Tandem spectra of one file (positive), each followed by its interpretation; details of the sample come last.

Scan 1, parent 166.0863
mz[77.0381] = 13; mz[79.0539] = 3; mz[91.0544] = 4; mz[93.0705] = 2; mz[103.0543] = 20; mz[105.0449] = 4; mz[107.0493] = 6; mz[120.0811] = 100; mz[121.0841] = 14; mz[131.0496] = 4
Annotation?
[M+H]+, C9H11NO2, NC(Cc1ccccc1)C(=O)O, Phenylalanine [level 2]. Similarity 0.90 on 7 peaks. tR 231 s.
Peaks:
m/z 120.0811 C8H10N+ (CH2O2 lost)
m/z 107.0493 C7H7O+ (C2H5NO lost)
m/z 103.0543 C8H7+ (CH5NO2 lost)
m/z 93.0705 C7H9+ (C2H3NO2 lost)
m/z 91.0544 C7H7+ (C2H5NO2 lost)
m/z 79.0539 C6H7+ (C3H5NO2 lost)
m/z 77.0381 C6H5+ (C3H7NO2 lost)

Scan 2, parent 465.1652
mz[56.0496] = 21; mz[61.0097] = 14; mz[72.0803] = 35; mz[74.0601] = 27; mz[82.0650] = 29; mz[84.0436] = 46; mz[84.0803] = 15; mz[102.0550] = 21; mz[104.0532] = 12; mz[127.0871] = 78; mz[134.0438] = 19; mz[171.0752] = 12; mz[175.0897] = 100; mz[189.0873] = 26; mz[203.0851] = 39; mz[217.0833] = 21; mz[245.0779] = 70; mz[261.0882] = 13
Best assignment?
C17H29N4O9S+; most likely C17H28N4O9S as [M+H]+. No structure assigned. tR 232 s.
Candidates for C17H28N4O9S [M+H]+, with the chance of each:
CSCCC(NC(=O)C(C)N)C(=O)NC(CCC(=O)O)C(=O)NC(CC(=O)O)C(=O)O (in silico), p=0.17
something else, p=0.83
Peaks:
m/z 245.0779 C9H13N2O6+
m/z 189.0873 C7H13N2O4+
m/z 175.0897 C7H15N2OS+
m/z 127.0871 C6H11N2O+
m/z 104.0532 C4H10NS+
m/z 102.0550 C4H8NO2+
m/z 84.0803 C5H10N+
m/z 84.0436 C4H6NO+
m/z 82.0650 C5H8N+
m/z 74.0601 C3H8NO+
m/z 72.0803 C4H10N+
m/z 56.0496 C3H6N+

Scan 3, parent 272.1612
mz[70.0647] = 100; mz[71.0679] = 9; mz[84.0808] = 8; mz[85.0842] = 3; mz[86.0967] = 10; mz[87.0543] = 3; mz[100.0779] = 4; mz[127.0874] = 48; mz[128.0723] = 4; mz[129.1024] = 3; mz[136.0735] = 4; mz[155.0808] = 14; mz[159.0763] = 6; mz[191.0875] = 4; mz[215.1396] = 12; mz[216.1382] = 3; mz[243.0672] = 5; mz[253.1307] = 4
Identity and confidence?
C12H22N3O4+; most likely C12H21N3O4 as [M+H]+. No structure assigned. Likely class: Polypeptides. tR 247 s.
Peaks:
m/z 215.1396 C10H19N2O3+ (C2H3NO lost)
m/z 159.0763 C6H11N2O3+
m/z 155.0808 C7H11N2O2+
m/z 127.0874 C6H11N2O+
m/z 86.0967 C5H12N+
m/z 84.0808 C5H10N+
m/z 70.0647 C4H8N+

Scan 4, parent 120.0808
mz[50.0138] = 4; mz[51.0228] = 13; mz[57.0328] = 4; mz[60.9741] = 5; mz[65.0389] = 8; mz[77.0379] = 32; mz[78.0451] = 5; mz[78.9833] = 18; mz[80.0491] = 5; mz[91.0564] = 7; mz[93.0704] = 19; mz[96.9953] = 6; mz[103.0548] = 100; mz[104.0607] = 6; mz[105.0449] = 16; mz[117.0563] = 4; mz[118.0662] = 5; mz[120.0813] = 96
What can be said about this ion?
Composition C8H10N+; not identified further. May be an in-source fragment. tR 240 s.
Peaks:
m/z 120.0813 C8H10N+ (precursor)
m/z 103.0548 C8H7+ (NH3 lost)
m/z 93.0704 C7H9+ (HCN lost)
m/z 80.0491 C5H6N+ (C3H4 lost)
m/z 77.0379 C6H5+ (C2H5N lost)
m/z 65.0389 C5H5+ (C3H5N lost)
m/z 51.0228 C4H3+ (C4H7N lost)

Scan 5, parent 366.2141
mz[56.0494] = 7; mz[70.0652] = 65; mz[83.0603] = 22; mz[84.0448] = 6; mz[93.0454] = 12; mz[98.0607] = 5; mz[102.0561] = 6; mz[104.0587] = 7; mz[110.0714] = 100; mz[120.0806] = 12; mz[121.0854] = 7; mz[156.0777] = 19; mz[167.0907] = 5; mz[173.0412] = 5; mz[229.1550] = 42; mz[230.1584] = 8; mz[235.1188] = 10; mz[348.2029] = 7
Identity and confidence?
C17H28N5O4+; most likely C17H27N5O4 as [M+H]+. No structure assigned. tR 235 s.
Peaks:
m/z 348.2029 C17H26N5O3+ (H2O lost)
m/z 235.1188 C11H15N4O2+
m/z 229.1550 C11H21N2O3+
m/z 156.0777 C6H10N3O2+
m/z 121.0854 C5H13O3+
m/z 120.0806 C8H10N+
m/z 110.0714 C5H8N3+
m/z 98.0607 C5H8NO+
m/z 93.0454 C5H5N2+
m/z 84.0448 C4H6NO+
m/z 83.0603 C4H7N2+
m/z 70.0652 C4H8N+
m/z 56.0494 C3H6N+

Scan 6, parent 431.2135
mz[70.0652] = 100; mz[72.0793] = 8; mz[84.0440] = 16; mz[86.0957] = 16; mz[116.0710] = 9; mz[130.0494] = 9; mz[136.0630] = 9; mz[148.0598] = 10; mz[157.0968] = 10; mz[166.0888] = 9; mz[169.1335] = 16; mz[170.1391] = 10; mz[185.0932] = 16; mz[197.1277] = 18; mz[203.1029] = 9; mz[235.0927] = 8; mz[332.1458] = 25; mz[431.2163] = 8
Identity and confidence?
C18H31N4O8+; most likely C18H30N4O8 as [M+H]+. No structure assigned. Likely class: Polypeptides. tR 233 s.
Candidates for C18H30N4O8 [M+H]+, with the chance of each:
CC(C)C(N)C(=O)N1CCCC1C(=O)NC(CO)C(=O)NC(CCC(=O)O)C(=O)O (in silico), p=0.20
something else, p=0.80
Peaks:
m/z 431.2163 C18H31N4O8+ (precursor)
m/z 332.1458 C13H22N3O7+ (C5H9NO lost)
m/z 235.0927 C8H15N2O6+
m/z 203.1029 C8H15N2O4+
m/z 185.0932 C8H13N2O3+
m/z 169.1335 C9H17N2O+
m/z 157.0968 C7H13N2O2+
m/z 148.0598 C5H10NO4+
m/z 130.0494 C5H8NO3+
m/z 116.0710 C5H10NO2+
m/z 86.0957 C5H12N+
m/z 84.0440 C4H6NO+
m/z 70.0652 C4H8N+

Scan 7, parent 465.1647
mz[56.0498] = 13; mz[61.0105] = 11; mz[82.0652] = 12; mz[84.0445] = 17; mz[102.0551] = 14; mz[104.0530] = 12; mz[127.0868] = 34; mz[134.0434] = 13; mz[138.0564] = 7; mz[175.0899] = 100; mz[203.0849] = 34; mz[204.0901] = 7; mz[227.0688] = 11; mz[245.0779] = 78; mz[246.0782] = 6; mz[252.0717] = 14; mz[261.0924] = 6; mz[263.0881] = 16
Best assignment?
C17H29N4O9S+; most likely C17H28N4O9S as [M+H]+. No structure assigned. tR 237 s.
Candidates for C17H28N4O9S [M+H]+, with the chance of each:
CSCCC(NC(=O)C(C)N)C(=O)NC(CCC(=O)O)C(=O)NC(CC(=O)O)C(=O)O (in silico), p=0.18
something else, p=0.82
Peaks:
m/z 263.0881 C9H15N2O7+
m/z 261.0924 C6H17N2O9+
m/z 252.0717 C8H14NO8+
m/z 245.0779 C9H13N2O6+
m/z 227.0688 C12H9N3O2+•
m/z 175.0899 C7H15N2OS+
m/z 127.0868 C6H11N2O+
m/z 104.0530 C4H10NS+
m/z 102.0551 C4H8NO2+
m/z 84.0445 C4H6NO+
m/z 82.0652 C5H8N+
m/z 61.0105 C2H5S+
m/z 56.0498 C3H6N+

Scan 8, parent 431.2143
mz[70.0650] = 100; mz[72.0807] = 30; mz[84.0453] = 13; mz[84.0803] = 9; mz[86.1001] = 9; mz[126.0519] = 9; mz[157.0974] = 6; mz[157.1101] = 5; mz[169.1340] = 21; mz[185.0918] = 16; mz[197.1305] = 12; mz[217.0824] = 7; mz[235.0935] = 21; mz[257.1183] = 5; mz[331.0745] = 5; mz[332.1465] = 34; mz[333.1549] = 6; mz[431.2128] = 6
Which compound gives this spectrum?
C18H31N4O8+; most likely C18H30N4O8 as [M+H]+. No structure assigned. Likely class: Polypeptides. tR 246 s.
Candidates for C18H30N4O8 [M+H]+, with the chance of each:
CC(C)C(N)C(=O)N1CCCC1C(=O)NC(CO)C(=O)NC(CCC(=O)O)C(=O)O (in silico), p=0.20
something else, p=0.80
Peaks:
m/z 431.2128 C18H31N4O8+ (precursor)
m/z 332.1465 C13H22N3O7+ (C5H9NO lost)
m/z 257.1183 C16H17O3+
m/z 235.0935 C8H15N2O6+
m/z 217.0824 C8H13N2O5+
m/z 185.0918 C8H13N2O3+
m/z 169.1340 C9H17N2O+
m/z 157.0974 C7H13N2O2+
m/z 84.0803 C5H10N+
m/z 84.0453 C4H6NO+
m/z 72.0807 C4H10N+
m/z 70.0650 C4H8N+

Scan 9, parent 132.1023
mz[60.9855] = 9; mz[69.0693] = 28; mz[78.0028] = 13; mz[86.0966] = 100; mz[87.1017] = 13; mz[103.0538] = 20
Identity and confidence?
C6H14NO2+; most likely C6H13NO2 as [M+H]+. No structure assigned. tR 243 s.
Candidates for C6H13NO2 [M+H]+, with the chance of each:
Isoleucine, CCC(C)C(N)C(=O)O, p=0.40
something else, p=0.60
Peaks:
m/z 86.0966 C5H12N+ (CH2O2 lost)
m/z 69.0693 C5H9+ (CH5NO2 lost)

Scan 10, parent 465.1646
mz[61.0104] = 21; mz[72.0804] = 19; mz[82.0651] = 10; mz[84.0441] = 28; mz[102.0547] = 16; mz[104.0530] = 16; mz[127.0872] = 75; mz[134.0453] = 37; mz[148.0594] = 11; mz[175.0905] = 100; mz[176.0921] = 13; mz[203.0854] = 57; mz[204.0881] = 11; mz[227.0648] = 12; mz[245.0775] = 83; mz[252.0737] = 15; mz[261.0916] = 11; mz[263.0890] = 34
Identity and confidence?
C17H29N4O9S+; most likely C17H28N4O9S as [M+H]+. No structure assigned. tR 236 s.
Candidates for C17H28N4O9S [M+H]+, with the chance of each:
CSCCC(NC(=O)C(C)N)C(=O)NC(CCC(=O)O)C(=O)NC(CC(=O)O)C(=O)O (in silico), p=0.18
something else, p=0.82
Peaks:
m/z 261.0916 C10H17N2O4S+
m/z 252.0737 C11H12N2O5+•
m/z 245.0775 C9H13N2O6+
m/z 227.0648 C13H11N2S+
m/z 175.0905 C7H15N2OS+
m/z 134.0453 C4H8NO4+
m/z 127.0872 C6H11N2O+
m/z 104.0530 C4H10NS+
m/z 102.0547 C4H8NO2+
m/z 84.0441 C4H6NO+
m/z 82.0651 C5H8N+
m/z 72.0804 C4H10N+
m/z 61.0104 C2H5S+

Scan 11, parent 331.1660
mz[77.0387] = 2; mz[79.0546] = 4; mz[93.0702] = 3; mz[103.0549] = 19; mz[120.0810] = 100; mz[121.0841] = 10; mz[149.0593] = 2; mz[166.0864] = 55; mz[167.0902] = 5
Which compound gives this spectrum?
Composition C18H23N2O4+; not identified further. tR 228 s.
Peaks:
m/z 166.0864 C9H12NO2+
m/z 120.0810 C8H10N+
m/z 103.0549 C8H7+
m/z 79.0546 C6H7+

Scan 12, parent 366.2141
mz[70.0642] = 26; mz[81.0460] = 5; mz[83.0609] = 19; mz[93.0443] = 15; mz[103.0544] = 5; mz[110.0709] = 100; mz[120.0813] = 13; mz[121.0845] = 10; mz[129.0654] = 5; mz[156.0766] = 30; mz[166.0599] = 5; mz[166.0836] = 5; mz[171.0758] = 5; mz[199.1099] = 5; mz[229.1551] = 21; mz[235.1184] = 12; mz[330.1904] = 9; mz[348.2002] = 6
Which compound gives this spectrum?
C17H28N5O4+; most likely C17H27N5O4 as [M+H]+. No structure assigned. tR 234 s.
Peaks:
m/z 235.1184 C11H15N4O2+
m/z 229.1551 C11H21N2O3+
m/z 171.0758 C7H11N2O3+
m/z 156.0766 C6H10N3O2+
m/z 129.0654 C5H9N2O2+
m/z 120.0813 C8H10N+
m/z 110.0709 C5H8N3+
m/z 103.0544 C8H7+
m/z 93.0443 C5H5N2+
m/z 83.0609 C4H7N2+
m/z 70.0642 C4H8N+

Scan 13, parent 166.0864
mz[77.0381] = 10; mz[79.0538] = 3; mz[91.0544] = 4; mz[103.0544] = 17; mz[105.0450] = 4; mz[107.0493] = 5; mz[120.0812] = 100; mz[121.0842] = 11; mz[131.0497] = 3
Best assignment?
C9H11NO2, seen as [M+H]+. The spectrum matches Phenylalanine, c1(CC(N)C(=O)O)ccccc1 (MSI level 2). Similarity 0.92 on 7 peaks. tR 232 s.
Peaks:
m/z 120.0812 C8H10N+ (CH2O2 lost)
m/z 107.0493 C7H7O+ (C2H5NO lost)
m/z 103.0544 C8H7+ (CH5NO2 lost)
m/z 91.0544 C7H7+ (C2H5NO2 lost)
m/z 79.0538 C6H7+ (C3H5NO2 lost)
m/z 77.0381 C6H5+ (C3H7NO2 lost)

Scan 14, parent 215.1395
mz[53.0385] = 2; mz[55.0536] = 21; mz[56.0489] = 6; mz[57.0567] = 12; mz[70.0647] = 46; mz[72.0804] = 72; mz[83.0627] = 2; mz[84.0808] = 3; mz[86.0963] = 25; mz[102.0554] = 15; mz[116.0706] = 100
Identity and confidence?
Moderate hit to Valylproline, CC(C)C(N)C(=O)N1CCCC1C(=O)O; C10H18N2O3 as [M+H]+. The formula is firmer than the structure. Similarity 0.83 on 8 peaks. tR 245 s.
Peaks:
m/z 116.0706 C5H10NO2+ (C5H9NO lost)
m/z 86.0963 C5H12N+
m/z 84.0808 C5H10N+
m/z 72.0804 C4H10N+
m/z 70.0647 C4H8N+
m/z 55.0536 C4H7+

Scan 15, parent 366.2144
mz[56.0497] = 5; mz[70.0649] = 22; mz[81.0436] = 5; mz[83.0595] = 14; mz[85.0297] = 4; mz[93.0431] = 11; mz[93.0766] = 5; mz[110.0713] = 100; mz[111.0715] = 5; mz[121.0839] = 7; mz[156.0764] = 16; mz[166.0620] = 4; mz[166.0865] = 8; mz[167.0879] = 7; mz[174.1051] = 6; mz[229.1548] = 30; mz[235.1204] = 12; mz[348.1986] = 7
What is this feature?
C17H28N5O4+; most likely C17H27N5O4 as [M+H]+. No structure assigned. tR 236 s.
Peaks:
m/z 235.1204 C13H17NO3+•
m/z 229.1548 C11H21N2O3+
m/z 166.0865 C9H12NO2+
m/z 166.0620 C7H8N3O2+
m/z 156.0764 C6H10N3O2+
m/z 110.0713 C5H8N3+
m/z 83.0595 C4H7N2+
m/z 70.0649 C4H8N+
m/z 56.0497 C3H6N+

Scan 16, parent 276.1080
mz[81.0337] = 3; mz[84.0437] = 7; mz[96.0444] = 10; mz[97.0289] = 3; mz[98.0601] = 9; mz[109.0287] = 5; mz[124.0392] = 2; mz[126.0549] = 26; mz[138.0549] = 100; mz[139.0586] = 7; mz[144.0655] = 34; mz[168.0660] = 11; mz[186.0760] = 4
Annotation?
Composition C11H18NO7+; not identified further. tR 241 s.
Peaks:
m/z 186.0760 C8H12NO4+ (C3H6O3 lost)
m/z 168.0660 C8H10NO3+
m/z 144.0655 C6H10NO3+
m/z 138.0549 C7H8NO2+
m/z 126.0549 C6H8NO2+
m/z 109.0287 C6H5O2+
m/z 98.0601 C5H8NO+
m/z 96.0444 C5H6NO+
m/z 84.0437 C4H6NO+

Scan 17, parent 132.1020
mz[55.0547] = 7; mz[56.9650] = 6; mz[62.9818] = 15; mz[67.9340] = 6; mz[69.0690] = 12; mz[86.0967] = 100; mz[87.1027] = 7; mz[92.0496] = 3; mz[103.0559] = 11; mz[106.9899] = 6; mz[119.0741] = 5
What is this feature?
Composition C6H14NO2+; not identified further. May be an in-source fragment. tR 244 s.
Peaks:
m/z 86.0967 C5H12N+ (CH2O2 lost)
m/z 69.0690 C5H9+ (CH5NO2 lost)
m/z 55.0547 C4H7+ (C2H7NO2 lost)

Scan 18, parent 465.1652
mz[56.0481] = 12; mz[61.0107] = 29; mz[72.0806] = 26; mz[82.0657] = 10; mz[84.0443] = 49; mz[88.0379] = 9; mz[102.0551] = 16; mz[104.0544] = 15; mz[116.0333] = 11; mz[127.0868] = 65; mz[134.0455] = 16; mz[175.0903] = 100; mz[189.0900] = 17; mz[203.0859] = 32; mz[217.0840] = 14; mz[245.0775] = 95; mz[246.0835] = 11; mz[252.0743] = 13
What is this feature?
C17H29N4O9S+; most likely C17H28N4O9S as [M+H]+. No structure assigned. tR 233 s.
Candidates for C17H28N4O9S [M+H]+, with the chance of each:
CSCCC(NC(=O)C(C)N)C(=O)NC(CCC(=O)O)C(=O)NC(CC(=O)O)C(=O)O (in silico), p=0.17
something else, p=0.83
Peaks:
m/z 252.0743 C11H12N2O5+•
m/z 245.0775 C9H13N2O6+
m/z 217.0840 C11H11N3O2+•
m/z 189.0900 C10H11N3O+•
m/z 175.0903 C7H15N2OS+
m/z 134.0455 C4H8NO4+
m/z 127.0868 C6H11N2O+
m/z 102.0551 C4H8NO2+
m/z 84.0443 C4H6NO+
m/z 82.0657 C5H8N+
m/z 72.0806 C4H10N+
m/z 61.0107 C2H5S+

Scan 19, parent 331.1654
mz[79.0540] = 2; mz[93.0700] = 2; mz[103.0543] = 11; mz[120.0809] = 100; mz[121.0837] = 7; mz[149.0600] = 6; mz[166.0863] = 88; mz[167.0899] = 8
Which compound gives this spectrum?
Composition C18H23N2O4+; not identified further. tR 228 s.
Peaks:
m/z 166.0863 C9H12NO2+
m/z 149.0600 C9H9O2+
m/z 120.0809 C8H10N+
m/z 103.0543 C8H7+

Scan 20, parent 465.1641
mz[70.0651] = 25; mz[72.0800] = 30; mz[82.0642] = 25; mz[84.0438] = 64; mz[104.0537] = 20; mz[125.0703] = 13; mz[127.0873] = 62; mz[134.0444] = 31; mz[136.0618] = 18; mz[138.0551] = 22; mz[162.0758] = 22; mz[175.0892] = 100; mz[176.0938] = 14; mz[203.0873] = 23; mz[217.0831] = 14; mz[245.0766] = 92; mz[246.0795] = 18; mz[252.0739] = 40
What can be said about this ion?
C17H29N4O9S+; most likely C17H28N4O9S as [M+H]+. No structure assigned. tR 239 s.
Candidates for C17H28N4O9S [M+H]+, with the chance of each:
CSCCC(NC(=O)C(C)N)C(=O)NC(CCC(=O)O)C(=O)NC(CC(=O)O)C(=O)O (in silico), p=0.17
something else, p=0.83
Peaks:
m/z 252.0739 C11H12N2O5+•
m/z 245.0766 C9H13N2O6+
m/z 217.0831 C8H13N2O5+
m/z 175.0892 C7H15N2OS+
m/z 162.0758 C6H12NO4+
m/z 138.0551 C7H8NO2+
m/z 134.0444 C4H8NO4+
m/z 127.0873 C6H11N2O+
m/z 125.0703 C6H9N2O+
m/z 104.0537 C4H10NS+
m/z 84.0438 C4H6NO+
m/z 72.0800 C4H10N+
m/z 70.0651 C4H8N+

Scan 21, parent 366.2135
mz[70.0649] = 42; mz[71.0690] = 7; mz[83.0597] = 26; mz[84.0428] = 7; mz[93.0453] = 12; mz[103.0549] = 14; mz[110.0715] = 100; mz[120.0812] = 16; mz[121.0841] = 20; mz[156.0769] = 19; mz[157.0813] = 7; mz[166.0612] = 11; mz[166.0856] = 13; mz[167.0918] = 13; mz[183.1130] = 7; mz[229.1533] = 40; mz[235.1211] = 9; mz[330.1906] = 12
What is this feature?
C17H28N5O4+; most likely C17H27N5O4 as [M+H]+. No structure assigned. tR 233 s.
Peaks:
m/z 183.1130 C9H15N2O2+
m/z 166.0856 C9H12NO2+
m/z 166.0612 C7H8N3O2+
m/z 156.0769 C6H10N3O2+
m/z 120.0812 C8H10N+
m/z 110.0715 C5H8N3+
m/z 103.0549 C8H7+
m/z 93.0453 C5H5N2+
m/z 83.0597 C4H7N2+
m/z 70.0649 C4H8N+

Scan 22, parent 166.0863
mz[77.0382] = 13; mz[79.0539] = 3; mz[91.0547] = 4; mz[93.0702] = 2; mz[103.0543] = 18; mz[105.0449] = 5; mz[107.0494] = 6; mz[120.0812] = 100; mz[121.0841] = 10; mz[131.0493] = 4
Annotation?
Neutral formula C9H11NO2 ([M+H]+); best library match Phenylalanine, SMILES NC(Cc1ccccc1)C(=O)O. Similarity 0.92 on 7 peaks. tR 232 s.
Peaks:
m/z 120.0812 C8H10N+ phenylalanine immonium
m/z 107.0494 C7H7O+ (C2H5NO lost)
m/z 103.0543 C8H7+ (CH5NO2 lost)
m/z 93.0702 C7H9+ (piece *Cc1ccccc1)
m/z 91.0547 C7H7+ benzyl/tropylium
m/z 79.0539 C6H7+ (piece *c1ccccc1)
m/z 77.0382 C6H5+ phenyl

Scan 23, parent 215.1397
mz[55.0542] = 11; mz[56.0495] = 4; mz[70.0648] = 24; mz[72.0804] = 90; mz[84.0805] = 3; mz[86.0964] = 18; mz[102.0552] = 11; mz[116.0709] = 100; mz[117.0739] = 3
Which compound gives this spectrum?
Valylproline, C10H18N2O3, [M+H]+, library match (level 2). SMILES CC(C)C(N)C(=O)N1CCCC1C(=O)O. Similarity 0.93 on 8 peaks. tR 244 s.
Peaks:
m/z 116.0709 C5H10NO2+ (piece *N1CCCC1C(=O)O)
m/z 86.0964 C5H12N+
m/z 84.0805 C5H10N+
m/z 72.0804 C4H10N+ valine immonium
m/z 70.0648 C4H8N+ pyrrolinium (proline/pyrrolidine immonium)
m/z 55.0542 C4H7+

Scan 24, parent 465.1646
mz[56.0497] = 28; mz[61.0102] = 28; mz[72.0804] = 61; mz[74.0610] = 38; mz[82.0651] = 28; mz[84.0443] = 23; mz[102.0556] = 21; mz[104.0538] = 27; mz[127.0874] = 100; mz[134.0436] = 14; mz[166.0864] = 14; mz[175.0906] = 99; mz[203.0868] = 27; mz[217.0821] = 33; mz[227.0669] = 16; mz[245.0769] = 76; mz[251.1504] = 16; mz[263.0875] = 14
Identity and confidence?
C17H29N4O9S+; most likely C17H28N4O9S as [M+H]+. No structure assigned. Likely class: Polypeptides. tR 232 s.
Candidates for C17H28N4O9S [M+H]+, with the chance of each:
CSCCC(NC(=O)C(C)N)C(=O)NC(CCC(=O)O)C(=O)NC(CC(=O)O)C(=O)O (in silico), p=0.17
something else, p=0.83
Peaks:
m/z 263.0875 C9H15N2O7+
m/z 251.1504 C12H19N4O2+
m/z 245.0769 C9H13N2O6+
m/z 227.0669 C9H11N2O5+
m/z 217.0821 C8H13N2O5+
m/z 175.0906 C7H15N2OS+
m/z 166.0864 C9H12NO2+
m/z 127.0874 C6H11N2O+
m/z 104.0538 C4H10NS+
m/z 102.0556 C4H8NO2+
m/z 84.0443 C4H6NO+
m/z 82.0651 C5H8N+
m/z 74.0610 C3H8NO+
m/z 72.0804 C4H10N+
m/z 61.0102 C2H5S+
m/z 56.0497 C3H6N+

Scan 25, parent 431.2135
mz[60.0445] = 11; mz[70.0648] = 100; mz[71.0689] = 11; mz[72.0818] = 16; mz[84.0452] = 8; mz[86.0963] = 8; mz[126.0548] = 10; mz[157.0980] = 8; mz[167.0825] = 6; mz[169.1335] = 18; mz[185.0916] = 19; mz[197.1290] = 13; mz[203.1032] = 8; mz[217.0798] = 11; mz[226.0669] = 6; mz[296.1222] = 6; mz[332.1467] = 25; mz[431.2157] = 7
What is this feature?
C18H31N4O8+; most likely C18H30N4O8 as [M+H]+. No structure assigned. tR 245 s.
Candidates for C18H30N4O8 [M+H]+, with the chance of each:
CC(C)C(N)C(=O)N1CCCC1C(=O)NC(CO)C(=O)NC(CCC(=O)O)C(=O)O (in silico), p=0.20
something else, p=0.80
Peaks:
m/z 431.2157 C18H31N4O8+ (precursor)
m/z 332.1467 C13H22N3O7+ (C5H9NO lost)
m/z 226.0669 C5H12N3O7+
m/z 203.1032 C8H15N2O4+
m/z 197.1290 C10H17N2O2+
m/z 185.0916 C8H13N2O3+
m/z 169.1335 C9H17N2O+
m/z 167.0825 C8H11N2O2+
m/z 157.0980 C7H13N2O2+
m/z 126.0548 C6H8NO2+
m/z 86.0963 C5H12N+
m/z 84.0452 C4H6NO+
m/z 72.0818 C4H10N+
m/z 70.0648 C4H8N+
m/z 60.0445 C2H6NO+

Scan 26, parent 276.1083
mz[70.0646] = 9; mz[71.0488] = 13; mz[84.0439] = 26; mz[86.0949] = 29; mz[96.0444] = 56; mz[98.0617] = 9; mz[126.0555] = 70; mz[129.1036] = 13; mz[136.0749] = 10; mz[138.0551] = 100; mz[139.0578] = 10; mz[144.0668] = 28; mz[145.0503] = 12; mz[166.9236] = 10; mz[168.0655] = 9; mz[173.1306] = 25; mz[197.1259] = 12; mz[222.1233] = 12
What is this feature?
Composition C11H18NO7+; not identified further. tR 235 s.
Candidates, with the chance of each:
N-Acetylmuramic Acid, CC(=O)NC1C(O)OC(CO)C(O)C1OC(C)C(=O)O as [M+H-H2O]+, p=0.36
O=C(NC1C(O)OC(CO)C(O)C1O)C(=O)C1CC1 as [M+H]+, p=0.05
C=CC(=O)CC(=O)NC1C(O)OC(CO)C(O)C1O as [M+H]+, p=0.04
something else, p=0.55
Peaks:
m/z 168.0655 C8H10NO3+
m/z 145.0503 C6H9O4+
m/z 138.0551 C7H8NO2+
m/z 136.0749 C8H10NO+
m/z 126.0555 C6H8NO2+
m/z 96.0444 C5H6NO+
m/z 84.0439 C4H6NO+
m/z 71.0488 C4H7O+
m/z 70.0646 C4H8N+

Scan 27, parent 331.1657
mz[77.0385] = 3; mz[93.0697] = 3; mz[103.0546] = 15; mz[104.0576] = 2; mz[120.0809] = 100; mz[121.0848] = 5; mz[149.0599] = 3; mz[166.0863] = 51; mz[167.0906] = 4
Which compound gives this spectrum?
Composition C18H23N2O4+; not identified further. tR 229 s.
Peaks:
m/z 166.0863 C9H12NO2+
m/z 120.0809 C8H10N+
m/z 103.0546 C8H7+

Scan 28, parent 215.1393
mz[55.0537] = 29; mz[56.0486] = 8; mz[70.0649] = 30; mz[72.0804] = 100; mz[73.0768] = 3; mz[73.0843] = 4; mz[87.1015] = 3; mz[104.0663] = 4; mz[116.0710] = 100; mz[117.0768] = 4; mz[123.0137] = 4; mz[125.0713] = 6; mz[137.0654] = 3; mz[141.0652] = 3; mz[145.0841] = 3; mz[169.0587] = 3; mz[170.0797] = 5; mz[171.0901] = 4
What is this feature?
[M+H]+ of Valylproline (C10H18N2O3); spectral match. CC(C)C(N)C(=O)N1CCCC1C(=O)O. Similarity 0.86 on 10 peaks. tR 230 s.
Peaks:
m/z 125.0713 C6H9N2O+ (C4H10O2 lost)
m/z 116.0710 C5H10NO2+ (piece *N1CCCC1C(=O)O)
m/z 72.0804 C4H10N+ valine immonium
m/z 70.0649 C4H8N+ pyrrolinium (proline/pyrrolidine immonium)
m/z 55.0537 C4H7+

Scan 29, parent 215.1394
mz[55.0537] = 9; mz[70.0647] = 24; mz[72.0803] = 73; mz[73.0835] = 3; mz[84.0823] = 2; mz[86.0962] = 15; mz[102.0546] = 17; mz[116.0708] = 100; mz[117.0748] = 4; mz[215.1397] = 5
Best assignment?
Valylproline, C10H18N2O3, [M+H]+, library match (level 2). SMILES CC(C)C(N)C(=O)N1CCCC1C(=O)O. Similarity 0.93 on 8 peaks. tR 244 s.
Peaks:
m/z 215.1397 C10H19N2O3+ (precursor)
m/z 116.0708 C5H10NO2+ (piece *N1CCCC1C(=O)O)
m/z 86.0962 C5H12N+
m/z 72.0803 C4H10N+ valine immonium
m/z 70.0647 C4H8N+ pyrrolinium (proline/pyrrolidine immonium)
m/z 55.0537 C4H7+

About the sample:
Sample origin: Pseudomonas aeruginosa
Acquired on: timsTOF Pro
Study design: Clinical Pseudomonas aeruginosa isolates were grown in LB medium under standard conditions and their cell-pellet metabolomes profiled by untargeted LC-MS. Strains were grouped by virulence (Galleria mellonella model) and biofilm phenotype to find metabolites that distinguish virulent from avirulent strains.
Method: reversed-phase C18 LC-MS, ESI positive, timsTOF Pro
Strain: isolate F2059
Medium: LB medium
Time: grown to OD600 about 2
Extract: methanol
Material: bacterial cell pellet
Study: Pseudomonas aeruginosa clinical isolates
Tags: Pseudomonas aeruginosa
